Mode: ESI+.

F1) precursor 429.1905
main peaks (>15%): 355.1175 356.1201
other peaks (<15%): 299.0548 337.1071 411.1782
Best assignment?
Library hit: garcinone D; C24H28O7; [M+H]+; COc1c(O)cc2oc3cc(O)c(CC=C(C)C)c(O)c3c(=O)c2c1CCC(C)(C)O. Ambiguous: COc1c(O)cc2oc3cc(O)c(CCC(C)(C)O)c(O)c3c(=O)c2c1C=CC(C)C fits too. Compound class: Benzopyrans. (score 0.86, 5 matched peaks). RT = 6.6 min.
Peak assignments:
  299.0548: C16H11O6+
  355.1175: C20H19O6+ (C4H10O lost)
  411.1782: C24H27O6+ (H2O lost)

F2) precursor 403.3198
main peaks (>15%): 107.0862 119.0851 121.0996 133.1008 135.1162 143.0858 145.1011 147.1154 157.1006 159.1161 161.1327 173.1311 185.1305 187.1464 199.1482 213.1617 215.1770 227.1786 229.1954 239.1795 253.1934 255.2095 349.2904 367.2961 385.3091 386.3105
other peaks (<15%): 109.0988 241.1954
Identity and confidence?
Level 2: C26H46O5 | [M+H-2H2O]+ | CC(CCC(O)CCO)C1CCC2C3C(O)CC4CC(O)CCC4(C)C3CC(O)C12C. Class: Steroids and steroid derivatives. RT = 6.9 min.
Peak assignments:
  119.0851: C9H11+
  133.1008: C10H13+
  135.1162: C10H15+
  143.0858: C11H11+
  145.1011: C11H13+
  147.1154: C11H15+
  157.1006: C12H13+
  159.1161: C12H15+
  173.1311: C13H17+
  187.1464: C14H19+
  213.1617: C16H21+
  227.1786: C17H23+
  255.2095: C19H27+
  367.2961: C26H39O+ (2 H2O lost)
  385.3091: C26H41O2+ (H2O lost)

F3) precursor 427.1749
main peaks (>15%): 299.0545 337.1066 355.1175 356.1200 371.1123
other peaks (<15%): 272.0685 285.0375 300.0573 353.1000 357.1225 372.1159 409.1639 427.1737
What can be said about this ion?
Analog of Cratoxyarborenone E (COc1c(O)cc2c(=O)c3c(O)cc(O)c(CC=C(C)C)c3oc2c1CC=C(C)C); mass difference +15.9949, +O. (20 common, 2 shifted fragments) Ion C24H27O7+, neutral C24H26O7. The scaffold is a hypothesis. RT = 7.0 min.
Peak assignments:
  285.0375: C15H9O6+
  299.0545: C16H11O6+
  337.1066: C20H17O5+ (C4H10O2 lost)
  353.1000: C20H17O6+ (C4H10O lost)
  355.1175: C20H19O6+ (C4H8O lost)
  371.1123: C20H19O7+ (C4H8 lost)
  427.1737: C24H27O7+ precursor

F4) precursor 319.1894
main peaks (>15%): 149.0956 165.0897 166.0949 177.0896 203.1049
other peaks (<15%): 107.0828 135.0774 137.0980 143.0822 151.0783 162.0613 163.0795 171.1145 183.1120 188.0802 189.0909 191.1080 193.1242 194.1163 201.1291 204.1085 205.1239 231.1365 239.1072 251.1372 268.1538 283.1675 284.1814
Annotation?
Ion formula C19H27O4+; adduct and structure open. RT = 7.0 min.
Peak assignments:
  149.0956: C10H13O+
  165.0897: C10H13O2+
  177.0896: C11H13O2+
  189.0909: C12H13O2+
  203.1049: C13H15O2+
  231.1365: C15H19O2+ (C4H8O2 lost)
  283.1675: C19H23O2+ (2 H2O lost)

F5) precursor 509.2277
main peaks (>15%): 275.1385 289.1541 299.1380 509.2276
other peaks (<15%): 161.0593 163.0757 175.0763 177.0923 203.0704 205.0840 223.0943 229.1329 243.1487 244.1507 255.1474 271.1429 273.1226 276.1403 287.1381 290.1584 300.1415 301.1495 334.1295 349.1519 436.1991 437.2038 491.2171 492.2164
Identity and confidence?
Formula only (level 4): ion C28H33N2O7+; adduct uncertain. RT = 7.1 min.
Peak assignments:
  161.0593: C10H9O2+
  205.0840: C12H13O3+
  229.1329: C14H17N2O+
  243.1487: C15H19N2O+
  255.1474: C16H19N2O+
  271.1429: C16H19N2O2+
  273.1226: C15H17N2O3+
  275.1385: C15H19N2O3+
  287.1381: C16H19N2O3+
  289.1541: C16H21N2O3+
  299.1380: C17H19N2O3+
  349.1519: C21H21N2O3+
  436.1991: C25H28N2O5+•
  437.2038: C25H29N2O5+ (C3H4O2 lost)
  491.2171: C28H31N2O6+ (H2O lost)
  509.2276: C28H33N2O7+ precursor

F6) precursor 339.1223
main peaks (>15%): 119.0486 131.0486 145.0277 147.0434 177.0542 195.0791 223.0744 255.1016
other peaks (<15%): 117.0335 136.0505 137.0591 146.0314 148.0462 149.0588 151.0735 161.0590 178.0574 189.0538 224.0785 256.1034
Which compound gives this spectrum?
Putatively Demethoxycurcumin (C20H18O5, [M+H]+): COc1cc(C=CC(=O)CC(=O)C=Cc2ccc(O)cc2)ccc1O. RT = 7.8 min.
Peak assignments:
  117.0335: C8H5O+
  119.0486: C8H7O+ from *C=Cc1ccc(O)cc1
  131.0486: C9H7O+
  137.0591: C8H9O2+
  145.0277: C9H5O2+
  147.0434: C9H7O2+ coumaroyl acylium
  149.0588: C9H9O2+
  161.0590: C10H9O2+ from *CC(=O)C=Cc1ccc(O)cc1
  177.0542: C10H9O3+ feruloyl acylium
  189.0538: C11H9O3+
  195.0791: C14H11O+
  223.0744: C15H11O2+
  255.1016: C16H15O3+ (C4H4O2 lost)

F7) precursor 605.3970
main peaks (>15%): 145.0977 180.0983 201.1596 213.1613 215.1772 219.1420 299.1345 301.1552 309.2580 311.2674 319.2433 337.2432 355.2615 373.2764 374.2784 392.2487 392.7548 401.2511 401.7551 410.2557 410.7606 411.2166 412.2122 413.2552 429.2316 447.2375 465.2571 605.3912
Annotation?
No confident match or formula. RT = 7.9 min

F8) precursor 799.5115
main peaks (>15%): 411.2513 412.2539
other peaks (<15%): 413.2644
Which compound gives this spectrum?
Ion formula C48H72NaO8+; adduct and structure open. Likely class: Steroids and steroid derivatives. RT = 7.9 min.
Peak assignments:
  411.2513: C26H35O4+
  413.2644: C24H38NaO4+

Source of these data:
The study covers: Homo sapiens, Rattus norvegicus
Instrument: maXis
Preparation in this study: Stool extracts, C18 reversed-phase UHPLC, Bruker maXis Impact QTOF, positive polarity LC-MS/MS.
Material: stool
Method: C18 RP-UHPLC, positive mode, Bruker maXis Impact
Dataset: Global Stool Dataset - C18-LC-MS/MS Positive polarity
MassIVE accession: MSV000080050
